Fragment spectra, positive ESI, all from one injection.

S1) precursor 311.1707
59.049	25	C3H7O+
89.060	31	C4H9O2+
117.055	100	C5H9O3+
133.086	13	C6H13O3+
188.107	7
190.122	11
233.129	32
279.134	7
293.149	11
294.134	14
Result: Ion C13H27O8+, likely [M+H]+ of C13H26O8; structure open. Estimated probability 0.90. RT = 3.4 min.
Chance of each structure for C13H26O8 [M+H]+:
  COC(=O)COCCOCCOCCOCCOCCO (0.18)
  something else (0.82)

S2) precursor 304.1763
101.060	50	C5H9O2+
103.039	57	C4H7O3+
127.075	100	C7H11O2+
139.112	55	C9H15O+
165.091	46	C10H13O2+
167.107	40	C10H15O2+
169.086	64	C9H13O3+
185.117	72	C10H17O3+
269.102	36
269.138	64	C14H21O5+ loss of H2O + NH3
Result: The ion is C14H26NO6+. Estimated probability 1.00. RT = 3.4 min

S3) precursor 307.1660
136.076	7	C8H10NO+
196.097	4	C10H14NO3+
230.081	4	C13H12NO3+ loss of C3H11NO
247.108	14	C13H15N2O3+ loss of C3H8O
247.145	4	C14H19N2O2+ loss of C2H4O2
275.104	7
275.139	38	C15H19N2O3+ loss of CH4O
289.118	7
289.155	12	C16H21N2O3+ loss of H2O
307.166	100	C16H23N2O4+ (precursor)
Result: The ion is C16H23N2O4+. Estimated probability 0.91. RT = 3.5 min

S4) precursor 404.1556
215.139	41
291.087	33	C15H15O6+
305.102	42	C16H17O6+ loss of CH9NO4
323.113	65	C16H19O7+ loss of CH7NO3
341.123	36	C16H21O8+ loss of CH5NO2
351.107	62	C17H19O8+ loss of 2 H2O + NH3
351.144	39
369.118	100	C17H21O9+ loss of H2O + NH3
369.155	39
404.153	39	C17H26NO10+ (precursor)
Result: The ion is C17H26NO10+. Estimated probability 0.99. RT = 3.4 min

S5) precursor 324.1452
124.112	27	C8H14N+
246.113	16	C14H16NO3+ loss of C2H6O3
274.108	14	C15H16NO4+ loss of CH6O2
278.139	12	C15H20NO4+ loss of CH2O2
292.119	25	C15H18NO5+ loss of CH4O
306.098	19
306.135	35	C16H20NO5+ loss of H2O
306.171	15
307.121	18
324.145	100	C16H22NO6+ (precursor)
Result: The ion is C16H22NO6+. Estimated probability 0.99. RT = 3.4 min

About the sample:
Listed for the study as a whole: environmental samples, Synechococcus
Instrument: Q Exactive
Study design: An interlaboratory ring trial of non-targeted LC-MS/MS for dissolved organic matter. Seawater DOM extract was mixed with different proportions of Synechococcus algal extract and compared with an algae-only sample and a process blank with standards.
Sample metadata: method: positive mode, Q Exactive, MS2 DDA; material: marine DOM extract with 15 ug/mL algae extract added
Study: DOM LCMS Interlab Ring Trial - Lab 2
Accession: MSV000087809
